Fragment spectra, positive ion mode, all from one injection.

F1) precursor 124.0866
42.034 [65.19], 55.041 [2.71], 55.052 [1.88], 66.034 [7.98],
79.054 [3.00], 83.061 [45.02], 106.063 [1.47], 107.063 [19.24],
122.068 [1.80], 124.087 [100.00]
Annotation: The ion is C6H10N3+. Possibly formed in the source.
Peak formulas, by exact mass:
m/z 42.034 C2H4N+ (loss of C4H6N2)
m/z 66.034 C4H4N+ (loss of C2H6N2)
m/z 83.061 C4H7N2+ (loss of C2H3N)
m/z 124.087 precursor

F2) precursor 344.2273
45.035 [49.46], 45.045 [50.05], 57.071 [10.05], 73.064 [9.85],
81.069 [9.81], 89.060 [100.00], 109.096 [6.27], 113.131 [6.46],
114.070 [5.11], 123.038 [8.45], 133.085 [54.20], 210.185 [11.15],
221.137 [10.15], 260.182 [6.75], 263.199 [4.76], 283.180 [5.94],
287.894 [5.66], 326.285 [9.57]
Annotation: heptaethylene glycol, OCCOCCOCCOCCOCCOCCOCCO; C14H30O8, [M+NH4]+. No standard was run. Likely class: Organooxygen compounds.
Possible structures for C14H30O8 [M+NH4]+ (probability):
93% heptaethylene glycol, OCCOCCOCCOCCOCCOCCOCCO
7% something else
Peak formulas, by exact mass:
m/z 45.035 C2H5O+
m/z 57.071 C4H9+
m/z 73.064 C4H9O+
m/z 81.069 C6H9+
m/z 89.060 C4H9O2+ (piece *CCOCCO)
m/z 113.131 C8H17+
m/z 133.085 C6H13O3+ (piece *CCOCCOCCO)
m/z 210.185 C13H24NO+ (loss of CH10O7)

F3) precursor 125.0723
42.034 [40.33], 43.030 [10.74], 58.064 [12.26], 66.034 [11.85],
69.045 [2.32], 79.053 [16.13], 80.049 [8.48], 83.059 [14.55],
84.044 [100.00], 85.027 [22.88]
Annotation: The ion is C6H9N2O+.
Peak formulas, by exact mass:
m/z 42.034 C2H4N+ (loss of C4H5NO)
m/z 58.064 C3H8N+ (loss of C3HNO)
m/z 66.034 C4H4N+ (loss of C2H5NO)
m/z 80.049 C5H6N+ (loss of CH3NO)
m/z 83.059 C4H7N2+ (loss of C2H2O)
m/z 84.044 C4H6NO+ (loss of C2H3N)

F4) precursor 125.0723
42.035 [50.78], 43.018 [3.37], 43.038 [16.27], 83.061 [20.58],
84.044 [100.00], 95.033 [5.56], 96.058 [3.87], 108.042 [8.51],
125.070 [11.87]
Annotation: The ion is C6H9N2O+.
Peak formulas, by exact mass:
m/z 42.035 C2H4N+ (loss of C4H5NO)
m/z 83.061 C4H7N2+ (loss of C2H2O)
m/z 84.044 C4H6NO+ (loss of C2H3N)
m/z 125.070 precursor

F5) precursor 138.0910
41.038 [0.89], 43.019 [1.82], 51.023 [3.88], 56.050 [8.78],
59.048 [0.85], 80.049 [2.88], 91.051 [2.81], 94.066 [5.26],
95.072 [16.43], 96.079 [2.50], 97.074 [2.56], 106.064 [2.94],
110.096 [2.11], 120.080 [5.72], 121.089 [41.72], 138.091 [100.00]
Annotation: C8H12NO+; most likely C8H11NO as [M+H]+. No structure assigned.
Possible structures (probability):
25% 2,4,6-Trimethylpyridine 1-oxide, Cc1cc(C)[n+]([O-])c(C)c1 as [M+H]+
13% 1-hydroxy-2,4,5-trimethylpyridin-1-ium, Cc1cc(C)[n+](O)cc1C as [M]+
9% 1-hydroxy-2,3,6-trimethylpyridin-1-ium, Cc1ccc(C)[n+](O)c1C as [M]+
7% 1-hydroxy-2,3,4-trimethylpyridin-1-ium, Cc1cc[n+](O)c(C)c1C as [M]+
4% 2,3,5-trimethyl-1-oxidopyridin-1-ium, Cc1cc(C)c(C)[n+]([O-])c1 as [M+H]+
42% something else
Peak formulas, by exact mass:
m/z 43.019 C2H3O+ (loss of C6H9N)
m/z 51.023 C4H3+ (loss of C4H9NO)
m/z 56.050 C3H6N+ (loss of C5H6O)
m/z 80.049 C5H6N+ (loss of C3H6O)
m/z 94.066 C6H8N+ (loss of C2H4O)
m/z 106.064 C7H8N+ (loss of CH4O)
m/z 110.096 C7H12N+ (loss of CO)
m/z 120.080 C8H10N+ (loss of H2O)
m/z 121.089 C8H11N+•
m/z 138.091 precursor

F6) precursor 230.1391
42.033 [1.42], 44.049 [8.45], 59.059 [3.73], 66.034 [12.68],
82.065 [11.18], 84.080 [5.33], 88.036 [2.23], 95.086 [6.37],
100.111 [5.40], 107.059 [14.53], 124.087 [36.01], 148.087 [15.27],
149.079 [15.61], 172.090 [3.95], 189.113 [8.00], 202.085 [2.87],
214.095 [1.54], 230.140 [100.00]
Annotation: The ion is C12H16N5+.
Peak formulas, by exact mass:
m/z 44.049 C2H6N+ (loss of C10H10N4)
m/z 59.059 C2H7N2+ (loss of C10H9N3)
m/z 66.034 C4H4N+ (loss of C8H12N4)
m/z 82.065 C5H8N+ (loss of C7H8N4)
m/z 84.080 C5H10N+ (loss of C7H6N4)
m/z 95.086 C7H11+ (loss of C5H5N5)
m/z 107.059 C6H7N2+ (loss of C6H9N3)
m/z 124.087 C6H10N3+ (loss of C6H6N2)
m/z 148.087 C8H10N3+ (loss of C4H6N2)
m/z 189.113 C10H13N4+ (loss of C2H3N)
m/z 230.140 precursor

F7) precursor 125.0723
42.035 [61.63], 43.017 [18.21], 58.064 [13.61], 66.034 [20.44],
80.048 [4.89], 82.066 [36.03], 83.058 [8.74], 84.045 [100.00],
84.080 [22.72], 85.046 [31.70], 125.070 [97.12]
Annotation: The ion is C6H9N2O+.
Peak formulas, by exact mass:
m/z 42.035 C2H4N+ (loss of C4H5NO)
m/z 43.017 C2H3O+ (loss of C4H6N2)
m/z 58.064 C3H8N+ (loss of C3HNO)
m/z 66.034 C4H4N+ (loss of C2H5NO)
m/z 82.066 C5H8N+ (loss of HNCO)
m/z 84.045 C4H6NO+ (loss of C2H3N)
m/z 125.070 precursor

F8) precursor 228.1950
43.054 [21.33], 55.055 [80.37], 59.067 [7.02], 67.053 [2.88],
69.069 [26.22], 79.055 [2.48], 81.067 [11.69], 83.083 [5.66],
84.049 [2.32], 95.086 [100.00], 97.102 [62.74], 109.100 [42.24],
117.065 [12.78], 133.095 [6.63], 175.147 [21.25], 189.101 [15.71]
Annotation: The ion is C13H26NO2+.
Peak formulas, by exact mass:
m/z 43.054 C3H7+ (loss of C10H19NO2)
m/z 55.055 C4H7+ (loss of C9H19NO2)
m/z 69.069 C5H9+ (loss of C8H17NO2)
m/z 95.086 C7H11+ (loss of C6H15NO2)
m/z 97.102 C7H13+ (loss of C6H13NO2)

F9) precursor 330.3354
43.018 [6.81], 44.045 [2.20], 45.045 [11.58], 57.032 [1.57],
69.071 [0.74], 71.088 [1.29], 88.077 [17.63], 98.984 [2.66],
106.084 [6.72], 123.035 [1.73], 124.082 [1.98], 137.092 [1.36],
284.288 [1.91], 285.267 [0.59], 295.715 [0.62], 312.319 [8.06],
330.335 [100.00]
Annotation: No confident match or formula.

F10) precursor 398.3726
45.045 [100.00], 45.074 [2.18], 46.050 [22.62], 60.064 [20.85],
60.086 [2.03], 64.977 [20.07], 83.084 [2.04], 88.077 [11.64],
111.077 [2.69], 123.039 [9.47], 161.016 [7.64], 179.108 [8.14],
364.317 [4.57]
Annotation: No annotation.

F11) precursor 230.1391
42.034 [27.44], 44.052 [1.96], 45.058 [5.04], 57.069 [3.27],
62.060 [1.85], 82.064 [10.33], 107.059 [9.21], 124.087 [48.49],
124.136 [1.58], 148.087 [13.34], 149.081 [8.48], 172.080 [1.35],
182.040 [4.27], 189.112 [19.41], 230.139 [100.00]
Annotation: The ion is C12H16N5+. Likely class: Diazines.
Peak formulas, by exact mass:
m/z 42.034 C2H4N+ (loss of C10H12N4)
m/z 57.069 C4H9+ (loss of C8H7N5)
m/z 82.064 C5H8N+ (loss of C7H8N4)
m/z 124.087 C6H10N3+ (loss of C6H6N2)
m/z 148.087 C8H10N3+ (loss of C4H6N2)
m/z 149.081 C7H9N4+ (loss of C5H7N)
m/z 189.112 C10H13N4+ (loss of C2H3N)
m/z 230.139 precursor

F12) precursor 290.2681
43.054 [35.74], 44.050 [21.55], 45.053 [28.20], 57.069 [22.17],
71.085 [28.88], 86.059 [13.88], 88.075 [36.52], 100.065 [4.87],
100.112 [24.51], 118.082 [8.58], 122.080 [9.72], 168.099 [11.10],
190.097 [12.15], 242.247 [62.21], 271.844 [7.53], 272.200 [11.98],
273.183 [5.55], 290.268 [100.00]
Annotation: The ion is C16H36NO3+.
Peak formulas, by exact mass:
m/z 43.054 C3H7+
m/z 44.050 C2H6N+
m/z 57.069 C4H9+
m/z 71.085 C5H11+
m/z 86.059 C4H8NO+
m/z 88.075 C4H10NO+
m/z 100.112 C6H14N+ (loss of C10H22O3)
m/z 242.247 C15H32NO+ (loss of CH4O2)
m/z 290.268 precursor

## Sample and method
Organism or sample type: Homo sapiens
MS platform: 6545 Q-TOF LC/MS
Project: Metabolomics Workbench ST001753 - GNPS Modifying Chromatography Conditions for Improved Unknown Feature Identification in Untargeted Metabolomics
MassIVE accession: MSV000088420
